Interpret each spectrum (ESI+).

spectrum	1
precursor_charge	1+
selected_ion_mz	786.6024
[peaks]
184.0734, 1000 C5H15NO4P+;
86.0963, 227 C5H12N+;
124.9993, 148 C2H6O4P+;
185.0772, 63;
146.9834, 38;
81.0698, 29;
786.5942, 23 C44H85NO8P+ (precursor);
98.9836, 21
Interpretation: The ion is C44H85NO8P+. Likely class: Glycerophospholipids. (p = 1.00). RT 370 s.

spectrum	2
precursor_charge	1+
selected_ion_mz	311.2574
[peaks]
93.0704, 1000 C7H9+;
79.0540, 769 C6H7+;
81.0684, 640;
83.0500, 604 C5H7O+;
156.0786, 401;
107.0855, 338 C8H11+;
121.1007, 308 C9H13+ (C10H22O3 lost);
95.0862, 275 C7H11+;
277.2157, 258 C18H29O2+ (CH6O lost);
92.0495, 225;
108.0897, 206;
105.0701, 201 C8H9+;
147.1170, 198 C11H15+ (C8H20O3 lost);
81.0331, 195 C5H5O+;
83.0835, 187;
109.0662, 184;
95.0517, 179;
135.0802, 159 C9H11O+ (C10H24O2 lost);
293.2097, 159;
131.0044, 140;
165.1252, 135;
251.2360, 129 C17H31O+ (C2H4O2 lost);
233.2226, 126;
80.0609, 124;
85.0472, 121;
126.1007, 118;
154.0602, 118;
163.1547, 118
Interpretation: The ion is C19H35O3+. (p = 0.95). RT 245 s.

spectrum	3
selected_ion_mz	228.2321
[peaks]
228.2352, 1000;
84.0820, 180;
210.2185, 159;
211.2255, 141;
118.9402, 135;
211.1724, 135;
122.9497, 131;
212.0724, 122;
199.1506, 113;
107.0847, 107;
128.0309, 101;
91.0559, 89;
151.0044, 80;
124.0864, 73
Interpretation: Not annotated. RT 242 s.

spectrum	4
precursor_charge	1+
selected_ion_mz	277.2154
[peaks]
79.0538, 1000 C6H7+ (C12H22O2 lost);
93.0702, 870 C7H9+ (C11H20O2 lost);
91.0548, 728 C7H7+ (C11H22O2 lost);
81.0692, 714 C6H9+ (C12H20O2 lost);
95.0844, 405 C7H11+ (C11H18O2 lost);
105.0684, 333;
83.0496, 302 C5H7O+ (C13H22O lost);
107.0844, 219;
92.0574, 204;
95.0497, 191 C6H7O+ (C12H22O lost);
177.1265, 155 C12H17O+ (C6H12O lost);
119.0850, 148 C9H11+ (C9H18O2 lost);
135.1180, 142;
133.1016, 132 C10H13+ (C8H16O2 lost);
81.0357, 126;
259.2109, 109;
134.1070, 106;
77.0382, 104 C6H5+;
82.0377, 104;
149.0942, 95;
163.1466, 95;
249.2255, 88;
96.0881, 80;
119.0597, 80;
108.0540, 75;
145.1006, 73 C11H13+ (C7H16O2 lost);
118.0664, 62;
107.0490, 55 C7H7O+ (C11H22O lost)
Interpretation: The ion is C18H29O2+. (p = 1.00). RT 219 s.

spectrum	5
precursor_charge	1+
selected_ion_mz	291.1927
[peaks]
79.0536, 1000 C6H7+;
91.0540, 1000 C7H7+;
121.0668, 519;
81.0697, 439 C6H9+;
107.0502, 277 C7H7O+ (C9H21NaO2 lost);
95.0480, 266 C6H7O+ (C10H21NaO2 lost);
117.0698, 256 C9H9+ (C7H19NaO3 lost);
105.0435, 254;
291.1923, 252 C16H28NaO3+ (precursor);
107.0855, 250 C8H11+ (C8H17NaO3 lost);
83.0510, 235;
151.1145, 212;
131.0849, 206 C10H11+ (C6H17NaO3 lost);
105.0738, 201;
93.0700, 199 C7H9+ (C9H19NaO3 lost);
81.0323, 190;
119.0864, 183 C9H11+ (C7H17NaO3 lost);
109.0663, 164;
247.2064, 145;
85.0286, 132 C4H5O2+;
178.1366, 125;
95.0837, 123;
119.0592, 123;
145.0998, 113;
165.1281, 113 C11H17O+ (C5H11NaO2 lost);
275.1917, 111;
92.0611, 106 C7H8+•;
135.0801, 99 C9H11O+ (C7H17NaO2 lost)
Interpretation: The ion is C16H28NaO3+. Another ion of the same compound would help confirm this. (p = 0.97). RT 206 s.

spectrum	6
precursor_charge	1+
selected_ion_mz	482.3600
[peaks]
124.9997, 1000 C2H6O4P+;
86.0964, 938 C5H12N+;
184.0736, 836 C5H15NO4P+;
104.1070, 639 C5H14NO+;
482.3603, 294 C24H53NO6P+ (precursor);
98.9840, 242 H4O4P+;
480.3448, 156;
339.2894, 139;
166.0620, 71;
87.0992, 61;
105.1101, 57;
181.0263, 44;
240.0988, 44;
143.0106, 31;
308.2942, 31;
83.0862, 29;
126.0023, 26;
185.0779, 23
Interpretation: Tentative: LPC O-16:0 (C24H52NO6P, [M+H]+). Compound class: ether lysophosphatidylcholine. RT 207 s.

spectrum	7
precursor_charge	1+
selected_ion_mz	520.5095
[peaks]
264.2695, 1000 C18H34N+;
82.0654, 340 C5H8N+;
520.5138, 131 C34H66NO2+ (precursor);
265.2748, 110;
282.2782, 110 C18H36NO+;
184.0735, 83;
95.0865, 80 C7H11+;
502.4916, 72;
229.0020, 68;
81.0681, 65;
79.0558, 63;
270.3141, 56 C18H40N+;
96.0809, 55 C6H10N+;
109.1014, 52 C8H13+;
81.0586, 50;
105.0446, 50;
196.9426, 50;
87.0639, 46;
266.2766, 45;
86.0947, 44;
93.0748, 44;
95.0717, 44;
197.0117, 44;
249.0729, 42;
178.9979, 41;
108.0945, 38;
361.2025, 38;
283.2844, 38
Interpretation: Level 3: Cer 18:1;O2/16:0 | C34H67NO3 | [M+H-H2O]+. Double-bond positions are not determined. RT 309 s.

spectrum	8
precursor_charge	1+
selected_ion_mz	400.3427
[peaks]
85.0284, 1000 C4H5O2+;
400.3423, 149 C23H46NO4+ (precursor);
86.0333, 111;
90.0529, 50;
105.0710, 44 C8H9+;
239.2400, 43;
145.0990, 42;
283.2650, 41 C18H35O2+ (C5H11NO2 lost);
81.0674, 40;
84.0800, 39;
144.1027, 38;
95.0843, 36;
129.0777, 36;
79.0544, 34;
151.1110, 34;
237.0634, 30;
91.0540, 29;
130.0903, 29;
137.0986, 28;
147.0780, 27;
83.0790, 26;
121.1022, 26;
165.1720, 24;
136.9318, 23;
80.0574, 22;
128.0658, 22;
117.0705, 20
Interpretation: The ion is C23H46NO4+. Likely class: Fatty Acyls. (p = 0.99). RT 204 s.

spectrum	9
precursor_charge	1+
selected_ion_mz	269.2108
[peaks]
81.0696, 1000 C6H9+ (C10H20O3 lost);
79.0535, 721 C6H7+ (C10H22O3 lost);
155.1060, 698 C9H15O2+ (C7H14O lost);
93.0690, 365 C7H9+ (C9H20O3 lost);
95.0862, 347 C7H11+ (C9H18O3 lost);
91.0559, 304;
223.2045, 299 C15H27O+ (CH2O2 lost);
251.1991, 276 C16H27O2+ (H2O lost);
121.1019, 255 C9H13+ (C7H16O3 lost);
123.1165, 223 C9H15+ (C7H14O3 lost);
125.0960, 200 C8H13O+ (C8H16O2 lost);
234.1913, 188;
107.0860, 174 C8H11+ (C8H18O3 lost);
83.0493, 167 C5H7O+ (C11H22O2 lost);
252.2048, 142;
95.0520, 119;
97.1033, 119;
205.1913, 111;
113.0594, 104 C6H9O2+ (C10H20O lost);
82.0736, 102;
133.1001, 99 C10H13+ (C6H16O3 lost);
224.2083, 99;
156.1088, 96;
122.1035, 94;
153.1268, 86 C10H17O+ (C6H12O2 lost);
83.0865, 79 C6H11+ (C10H18O3 lost);
135.1208, 79;
206.2010, 78
Interpretation: The ion is C16H29O3+. (p = 0.99). RT 206 s.

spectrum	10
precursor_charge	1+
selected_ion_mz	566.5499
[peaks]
264.2683, 1000 C18H34N+;
265.2727, 261;
82.0652, 229 C5H8N+;
282.2792, 133 C18H36NO+;
252.2682, 109 C17H34N+;
81.0698, 70 C6H9+;
83.0860, 59 C6H11+;
79.0550, 53 C6H7+;
96.0821, 52;
81.0562, 51;
95.0857, 46 C7H11+;
93.0704, 44 C7H9+;
548.5366, 38;
107.0906, 31;
109.1002, 27;
266.2767, 24;
310.3106, 23;
135.1154, 20
Interpretation: Fragments are those of a ceramide. Mass fits Cer 18:1;O2/18:0, C36H71NO3, as [M+H]+. RT 322 s.

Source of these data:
Source: Mus musculus
Acquired on: maXis
Sample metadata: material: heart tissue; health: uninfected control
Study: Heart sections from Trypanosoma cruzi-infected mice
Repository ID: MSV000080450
